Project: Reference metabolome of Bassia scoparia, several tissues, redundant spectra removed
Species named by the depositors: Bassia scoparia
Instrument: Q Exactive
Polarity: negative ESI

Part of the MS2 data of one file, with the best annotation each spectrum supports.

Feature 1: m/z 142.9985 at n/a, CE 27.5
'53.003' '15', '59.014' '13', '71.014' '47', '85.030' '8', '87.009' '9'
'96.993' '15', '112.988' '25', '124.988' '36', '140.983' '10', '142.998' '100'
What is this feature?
The ion is C5H3O5-.
Assigned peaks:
- 53.003 = C3HO-
- 59.014 = C2H3O2-
- 71.014 = C3H3O2-
- 87.009 = C3H3O3-
- 96.993 = C4HO3-
- 112.988 = C4HO4-
- 142.998 = C5H3O5- (precursor)

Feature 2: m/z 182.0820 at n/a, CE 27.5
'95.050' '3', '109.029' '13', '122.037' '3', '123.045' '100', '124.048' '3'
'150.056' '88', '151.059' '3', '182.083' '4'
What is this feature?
The ion is C9H12NO3-.
Assigned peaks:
- 109.029 = C6H5O2-
- 123.045 = C7H7O2-
- 150.056 = C8H8NO2-
- 182.083 = C9H12NO3- (precursor)

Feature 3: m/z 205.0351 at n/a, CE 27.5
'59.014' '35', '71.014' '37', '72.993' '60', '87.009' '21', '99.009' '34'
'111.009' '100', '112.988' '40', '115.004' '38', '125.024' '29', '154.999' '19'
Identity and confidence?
The ion is C7H9O7-.
Assigned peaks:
- 59.014 = C2H3O2-
- 71.014 = C3H3O2-
- 72.993 = C2HO3-
- 87.009 = C3H3O3-
- 99.009 = C4H3O3-
- 111.009 = C5H3O3-
- 112.988 = C4HO4-
- 115.004 = C4H3O4-
- 125.024 = C6H5O3-

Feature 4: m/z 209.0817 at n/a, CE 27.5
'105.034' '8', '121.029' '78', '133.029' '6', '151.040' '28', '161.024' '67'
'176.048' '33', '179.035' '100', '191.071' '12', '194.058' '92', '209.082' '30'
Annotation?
The ion is C11H13O4-.
Assigned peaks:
- 105.034 = C7H5O-
- 121.029 = C7H5O2-
- 133.029 = C8H5O2-
- 151.040 = C8H7O3-
- 161.024 = C9H5O3-
- 176.048 = C10H8O3-•
- 179.035 = C9H7O4-
- 191.071 = C11H11O3-
- 194.058 = C10H10O4-•
- 209.082 = C11H13O4- (precursor)

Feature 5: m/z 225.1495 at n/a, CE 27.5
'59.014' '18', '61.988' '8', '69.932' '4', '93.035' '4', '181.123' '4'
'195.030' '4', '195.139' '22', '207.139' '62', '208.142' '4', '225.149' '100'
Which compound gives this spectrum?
The ion is C13H21O3-.
Assigned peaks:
- 59.014 = C2H3O2-
- 93.035 = C6H5O-
- 195.139 = C12H19O2-
- 207.139 = C13H19O2-
- 225.149 = C13H21O3- (precursor)

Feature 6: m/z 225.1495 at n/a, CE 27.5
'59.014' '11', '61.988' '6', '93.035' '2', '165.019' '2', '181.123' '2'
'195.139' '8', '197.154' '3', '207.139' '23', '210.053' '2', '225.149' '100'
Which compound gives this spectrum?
The ion is C13H21O3-.
Assigned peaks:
- 59.014 = C2H3O2-
- 93.035 = C6H5O-
- 181.123 = C11H17O2-
- 195.139 = C12H19O2-
- 197.154 = C12H21O2-
- 207.139 = C13H19O2-
- 225.149 = C13H21O3- (precursor)

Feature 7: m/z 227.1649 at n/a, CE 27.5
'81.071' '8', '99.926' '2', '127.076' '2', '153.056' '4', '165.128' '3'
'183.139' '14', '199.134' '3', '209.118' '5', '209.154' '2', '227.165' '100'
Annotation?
The ion is C13H23O3-.
Assigned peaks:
- 81.071 = C6H9-
- 127.076 = C7H11O2-
- 165.128 = C11H17O-
- 183.139 = C11H19O2-
- 199.134 = C11H19O3-
- 209.154 = C13H21O2-
- 227.165 = C13H23O3- (precursor)

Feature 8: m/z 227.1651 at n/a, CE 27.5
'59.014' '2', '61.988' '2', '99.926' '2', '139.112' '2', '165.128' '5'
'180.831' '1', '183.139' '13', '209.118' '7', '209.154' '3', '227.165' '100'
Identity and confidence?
The ion is C13H23O3-.
Assigned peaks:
- 59.014 = C2H3O2-
- 139.112 = C9H15O-
- 165.128 = C11H17O-
- 183.139 = C11H19O2-
- 209.154 = C13H21O2-
- 227.165 = C13H23O3- (precursor)

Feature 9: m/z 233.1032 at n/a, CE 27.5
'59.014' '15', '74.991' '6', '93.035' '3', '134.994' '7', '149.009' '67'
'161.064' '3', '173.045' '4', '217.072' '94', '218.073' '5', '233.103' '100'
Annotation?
Unknown.

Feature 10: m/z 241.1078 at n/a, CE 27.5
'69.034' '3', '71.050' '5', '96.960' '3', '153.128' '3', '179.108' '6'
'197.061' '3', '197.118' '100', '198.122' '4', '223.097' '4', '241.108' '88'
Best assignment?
C12H17O5-; most likely C12H18O5 as [M-H]-. No structure assigned.
Assigned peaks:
- 71.050 = C4H7O-
- 179.108 = C11H15O2-
- 197.118 = C11H17O3-
- 241.108 = C12H17O5- (precursor)

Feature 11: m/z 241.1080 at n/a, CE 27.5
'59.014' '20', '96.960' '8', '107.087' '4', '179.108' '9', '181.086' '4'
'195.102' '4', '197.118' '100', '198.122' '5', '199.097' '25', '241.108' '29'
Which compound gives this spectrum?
C12H17O5-; most likely C12H18O5 as [M-H]-. No structure assigned.
Assigned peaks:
- 59.014 = C2H3O2-
- 107.087 = C8H11-
- 179.108 = C11H15O2-
- 197.118 = C11H17O3-
- 199.097 = C10H15O4-
- 241.108 = C12H17O5- (precursor)

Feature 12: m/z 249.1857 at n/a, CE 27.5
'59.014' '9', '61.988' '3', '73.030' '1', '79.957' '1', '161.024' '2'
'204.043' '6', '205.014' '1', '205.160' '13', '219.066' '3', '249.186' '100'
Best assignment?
The ion is C16H25O2-.
Assigned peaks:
- 59.014 = C2H3O2-
- 73.030 = C3H5O2-
- 205.160 = C14H21O-
- 249.186 = C16H25O2- (precursor)

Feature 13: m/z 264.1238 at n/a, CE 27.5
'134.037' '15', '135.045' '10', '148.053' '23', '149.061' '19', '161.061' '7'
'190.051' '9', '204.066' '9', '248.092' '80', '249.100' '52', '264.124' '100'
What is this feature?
C14H18NO4-; most likely C14H19NO4 as [M-H]-. No structure assigned.
Possible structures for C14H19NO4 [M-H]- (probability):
- COc1cc(C=CC(=O)NCCCCO)ccc1O (in silico) 0.11
- something else 0.89
Assigned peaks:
- 134.037 = C8H6O2-•
- 135.045 = C8H7O2-
- 148.053 = C9H8O2-•
- 149.061 = C9H9O2-
- 161.061 = C10H9O2-
- 190.051 = C10H8NO3-
- 204.066 = C11H10NO3-
- 248.092 = C13H14NO4-
- 264.124 = C14H18NO4- (precursor)

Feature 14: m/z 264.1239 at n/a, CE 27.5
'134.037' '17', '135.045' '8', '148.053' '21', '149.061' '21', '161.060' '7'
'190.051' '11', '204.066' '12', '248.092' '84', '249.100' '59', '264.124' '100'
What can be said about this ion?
C14H18NO4-; most likely C14H19NO4 as [M-H]-. No structure assigned.
Possible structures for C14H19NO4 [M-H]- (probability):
- COc1cc(C=CC(=O)NCCCCO)ccc1O (in silico) 0.11
- something else 0.89
Assigned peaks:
- 134.037 = C8H6O2-•
- 135.045 = C8H7O2-
- 148.053 = C9H8O2-•
- 149.061 = C9H9O2-
- 161.060 = C10H9O2-
- 190.051 = C10H8NO3-
- 248.092 = C13H14NO4-
- 264.124 = C14H18NO4- (precursor)

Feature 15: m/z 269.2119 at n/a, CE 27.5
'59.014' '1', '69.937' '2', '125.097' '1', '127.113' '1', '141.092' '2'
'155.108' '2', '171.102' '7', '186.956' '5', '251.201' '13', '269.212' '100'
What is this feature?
The ion is C16H29O3-. Likely class: Fatty Acyls.
Assigned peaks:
- 59.014 = C2H3O2-
- 125.097 = C8H13O-
- 127.113 = C8H15O-
- 141.092 = C8H13O2-
- 155.108 = C9H15O2-
- 171.102 = C9H15O3-
- 251.201 = C16H27O2-
- 269.212 = C16H29O3- (precursor)

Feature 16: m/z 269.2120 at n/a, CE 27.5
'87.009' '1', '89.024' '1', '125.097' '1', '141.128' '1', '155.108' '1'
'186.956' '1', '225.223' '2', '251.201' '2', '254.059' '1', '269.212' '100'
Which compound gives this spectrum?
The ion is C16H29O3-.
Assigned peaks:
- 87.009 = C3H3O3-
- 89.024 = C3H5O3-
- 125.097 = C8H13O-
- 141.128 = C9H17O-
- 155.108 = C9H15O2-
- 225.223 = C15H29O-
- 251.201 = C16H27O2-
- 269.212 = C16H29O3- (precursor)

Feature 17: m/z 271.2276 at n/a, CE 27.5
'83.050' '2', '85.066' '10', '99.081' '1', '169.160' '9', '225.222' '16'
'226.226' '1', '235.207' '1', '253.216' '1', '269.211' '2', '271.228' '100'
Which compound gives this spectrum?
The ion is C16H31O3-.
Assigned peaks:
- 83.050 = C5H7O-
- 85.066 = C5H9O-
- 99.081 = C6H11O-
- 169.160 = C11H21O-
- 225.222 = C15H29O-
- 235.207 = C16H27O-
- 271.228 = C16H31O3- (precursor)

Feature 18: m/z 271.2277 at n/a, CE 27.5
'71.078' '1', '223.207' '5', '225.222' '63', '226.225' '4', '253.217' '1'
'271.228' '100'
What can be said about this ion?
The ion is C16H31O3-.
Assigned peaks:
- 223.207 = C15H27O-
- 225.222 = C15H29O-
- 271.228 = C16H31O3- (precursor)

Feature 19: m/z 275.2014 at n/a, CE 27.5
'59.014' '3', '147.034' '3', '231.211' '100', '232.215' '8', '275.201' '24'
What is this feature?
The ion is C18H27O2-.
Assigned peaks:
- 231.211 = C17H27-
- 275.201 = C18H27O2- (precursor)

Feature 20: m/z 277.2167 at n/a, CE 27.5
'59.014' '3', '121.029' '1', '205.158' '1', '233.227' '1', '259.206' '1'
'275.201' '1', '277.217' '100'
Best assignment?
The ion is C18H29O2-.
Assigned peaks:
- 59.014 = C2H3O2-
- 121.029 = C7H5O2-
- 233.227 = C17H29-
- 277.217 = C18H29O2- (precursor)

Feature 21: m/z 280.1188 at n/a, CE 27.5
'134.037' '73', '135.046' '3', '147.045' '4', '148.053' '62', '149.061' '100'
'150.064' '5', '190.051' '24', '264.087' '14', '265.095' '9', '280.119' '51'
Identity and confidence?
Tentative composition C14H18NO5-.
Assigned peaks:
- 134.037 = C8H6O2-•
- 147.045 = C9H7O2-
- 148.053 = C9H8O2-•
- 149.061 = C9H9O2-
- 190.051 = C10H8NO3-
- 264.087 = C13H14NO5-
- 280.119 = C14H18NO5- (precursor)

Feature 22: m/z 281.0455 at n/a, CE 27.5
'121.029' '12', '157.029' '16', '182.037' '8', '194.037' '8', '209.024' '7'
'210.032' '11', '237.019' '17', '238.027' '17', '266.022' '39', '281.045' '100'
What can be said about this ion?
C16H9O5-; most likely C16H10O5 as [M-H]-. No structure assigned.

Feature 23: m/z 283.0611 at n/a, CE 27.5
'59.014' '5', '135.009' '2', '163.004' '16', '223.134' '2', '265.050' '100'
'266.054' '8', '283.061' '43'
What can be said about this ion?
The ion is C16H11O5-.
Assigned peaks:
- 59.014 = C2H3O2-
- 265.050 = C16H9O4-
- 283.061 = C16H11O5- (precursor)

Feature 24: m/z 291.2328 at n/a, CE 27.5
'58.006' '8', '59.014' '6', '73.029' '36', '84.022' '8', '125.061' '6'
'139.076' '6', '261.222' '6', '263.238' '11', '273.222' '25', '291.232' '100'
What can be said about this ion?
C19H31O2-; most likely C19H32O2 as [M-H]-. No structure assigned.
Assigned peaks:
- 59.014 = C2H3O2-
- 73.029 = C3H5O2-
- 125.061 = C7H9O2-
- 139.076 = C8H11O2-
- 261.222 = C18H29O-
- 263.238 = C18H31O-
- 273.222 = C19H29O-
- 291.232 = C19H31O2- (precursor)

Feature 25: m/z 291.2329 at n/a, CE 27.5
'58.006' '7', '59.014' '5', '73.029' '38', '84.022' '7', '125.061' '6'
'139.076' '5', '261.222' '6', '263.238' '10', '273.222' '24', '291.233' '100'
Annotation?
C19H31O2-; most likely C19H32O2 as [M-H]-. No structure assigned.
Assigned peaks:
- 59.014 = C2H3O2-
- 73.029 = C3H5O2-
- 125.061 = C7H9O2-
- 139.076 = C8H11O2-
- 261.222 = C18H29O-
- 263.238 = C18H31O-
- 273.222 = C19H29O-
- 291.233 = C19H31O2- (precursor)

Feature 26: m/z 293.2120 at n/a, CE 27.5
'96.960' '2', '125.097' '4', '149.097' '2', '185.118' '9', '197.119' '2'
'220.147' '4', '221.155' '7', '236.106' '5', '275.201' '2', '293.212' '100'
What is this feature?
The ion is C18H29O3-.
Assigned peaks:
- 125.097 = C8H13O-
- 149.097 = C10H13O-
- 185.118 = C10H17O3-
- 197.119 = C11H17O3-
- 220.147 = C14H20O2-•
- 221.155 = C14H21O2-
- 293.212 = C18H29O3- (precursor)

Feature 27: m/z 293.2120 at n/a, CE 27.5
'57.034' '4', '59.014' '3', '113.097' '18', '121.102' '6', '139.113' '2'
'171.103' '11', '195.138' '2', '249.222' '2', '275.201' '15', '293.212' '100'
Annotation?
The ion is C18H29O3-. Likely class: Fatty Acyls.
Assigned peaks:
- 57.034 = C3H5O-
- 59.014 = C2H3O2-
- 113.097 = C7H13O-
- 121.102 = C9H13-
- 139.113 = C9H15O-
- 171.103 = C9H15O3-
- 249.222 = C17H29O-
- 293.212 = C18H29O3- (precursor)

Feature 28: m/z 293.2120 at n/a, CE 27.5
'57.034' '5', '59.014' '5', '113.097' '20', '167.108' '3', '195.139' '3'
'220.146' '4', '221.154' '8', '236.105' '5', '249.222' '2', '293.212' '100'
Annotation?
The ion is C18H29O3-.
Assigned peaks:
- 57.034 = C3H5O-
- 59.014 = C2H3O2-
- 113.097 = C7H13O-
- 167.108 = C10H15O2-
- 195.139 = C12H19O2-
- 221.154 = C14H21O2-
- 249.222 = C17H29O-
- 293.212 = C18H29O3- (precursor)

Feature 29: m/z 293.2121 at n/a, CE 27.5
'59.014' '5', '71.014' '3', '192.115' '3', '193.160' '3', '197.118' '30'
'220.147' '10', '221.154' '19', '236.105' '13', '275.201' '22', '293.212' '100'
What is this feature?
The ion is C18H29O3-.
Assigned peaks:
- 59.014 = C2H3O2-
- 71.014 = C3H3O2-
- 193.160 = C13H21O-
- 197.118 = C11H17O3-
- 220.147 = C14H20O2-•
- 221.154 = C14H21O2-
- 293.212 = C18H29O3- (precursor)

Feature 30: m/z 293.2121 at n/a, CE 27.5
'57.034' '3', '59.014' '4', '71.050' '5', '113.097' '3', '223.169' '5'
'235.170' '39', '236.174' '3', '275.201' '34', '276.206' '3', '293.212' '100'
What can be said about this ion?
The ion is C18H29O3-. Likely class: Fatty Acyls.
Assigned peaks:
- 57.034 = C3H5O-
- 59.014 = C2H3O2-
- 71.050 = C4H7O-
- 113.097 = C7H13O-
- 235.170 = C15H23O2-
- 275.201 = C18H27O2-
- 293.212 = C18H29O3- (precursor)

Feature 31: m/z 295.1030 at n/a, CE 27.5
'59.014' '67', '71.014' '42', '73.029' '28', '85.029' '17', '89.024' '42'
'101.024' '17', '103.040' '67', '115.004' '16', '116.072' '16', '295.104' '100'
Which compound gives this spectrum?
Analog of 2-methylidene-4-[(2R,3R,4S,5S,6R)-3,4,5-trihydroxy-6-(hydroxymethyl)oxan-2-yl]oxybutanoic acid (C=C(CCOC1OC(CO)C(O)C(O)C1O)C(=O)O); mass difference +18.0106, +H2O. Ion formula C11H19O9-. Probably water added: a hydrated form, or a less dehydrated ion of the same compound; the site is not known. Treat the relationship as a lead only.
Assigned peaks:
- 59.014 = C2H3O2-
- 71.014 = C3H3O2-
- 73.029 = C3H5O2-
- 85.029 = C4H5O2-
- 89.024 = C3H5O3-
- 101.024 = C4H5O3-
- 103.040 = C4H7O3-
- 295.104 = C11H19O9- (precursor)

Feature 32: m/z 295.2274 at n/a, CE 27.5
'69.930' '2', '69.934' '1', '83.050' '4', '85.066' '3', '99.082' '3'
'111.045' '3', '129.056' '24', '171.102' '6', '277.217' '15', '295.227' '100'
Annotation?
The ion is C18H31O3-.
Assigned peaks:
- 83.050 = C5H7O-
- 85.066 = C5H9O-
- 99.082 = C6H11O-
- 111.045 = C6H7O2-
- 129.056 = C6H9O3-
- 171.102 = C9H15O3-
- 295.227 = C18H31O3- (precursor)

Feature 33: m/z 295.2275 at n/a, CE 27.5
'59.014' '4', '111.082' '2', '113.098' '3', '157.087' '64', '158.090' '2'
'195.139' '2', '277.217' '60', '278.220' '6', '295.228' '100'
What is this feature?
The ion is C18H31O3-.
Assigned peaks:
- 59.014 = C2H3O2-
- 113.098 = C7H13O-
- 157.087 = C8H13O3-
- 277.217 = C18H29O2-
- 295.228 = C18H31O3- (precursor)

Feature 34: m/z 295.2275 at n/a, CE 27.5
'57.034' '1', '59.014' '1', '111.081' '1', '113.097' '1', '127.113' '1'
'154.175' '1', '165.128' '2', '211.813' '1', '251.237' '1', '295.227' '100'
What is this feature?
The ion is C18H31O3-. Likely class: Fatty Acyls.
Assigned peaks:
- 57.034 = C3H5O-
- 59.014 = C2H3O2-
- 111.081 = C7H11O-
- 113.097 = C7H13O-
- 127.113 = C8H15O-
- 165.128 = C11H17O-
- 295.227 = C18H31O3- (precursor)

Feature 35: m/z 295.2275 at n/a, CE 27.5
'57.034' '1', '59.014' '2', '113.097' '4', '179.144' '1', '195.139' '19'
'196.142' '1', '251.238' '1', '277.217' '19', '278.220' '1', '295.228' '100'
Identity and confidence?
The ion is C18H31O3-.
Assigned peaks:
- 57.034 = C3H5O-
- 59.014 = C2H3O2-
- 113.097 = C7H13O-
- 179.144 = C12H19O-
- 195.139 = C12H19O2-
- 251.238 = C17H31O-
- 277.217 = C18H29O2-
- 295.228 = C18H31O3- (precursor)

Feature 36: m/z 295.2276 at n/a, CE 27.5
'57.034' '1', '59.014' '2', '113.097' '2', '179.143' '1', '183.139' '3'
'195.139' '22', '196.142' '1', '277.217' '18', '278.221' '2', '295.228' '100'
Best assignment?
The ion is C18H31O3-. Likely class: Fatty Acyls.
Assigned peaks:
- 59.014 = C2H3O2-
- 113.097 = C7H13O-
- 183.139 = C11H19O2-
- 195.139 = C12H19O2-
- 295.228 = C18H31O3- (precursor)

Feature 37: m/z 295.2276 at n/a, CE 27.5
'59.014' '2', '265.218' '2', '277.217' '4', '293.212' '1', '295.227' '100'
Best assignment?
The ion is C18H31O3-.
Assigned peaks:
- 59.014 = C2H3O2-
- 265.218 = C17H29O2-
- 277.217 = C18H29O2-
- 295.227 = C18H31O3- (precursor)

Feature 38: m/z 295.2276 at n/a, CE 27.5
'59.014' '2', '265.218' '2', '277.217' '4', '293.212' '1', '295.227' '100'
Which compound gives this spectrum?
The ion is C18H31O3-. Likely class: Fatty Acyls.
Assigned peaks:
- 59.014 = C2H3O2-
- 265.218 = C17H29O2-
- 277.217 = C18H29O2-
- 295.227 = C18H31O3- (precursor)
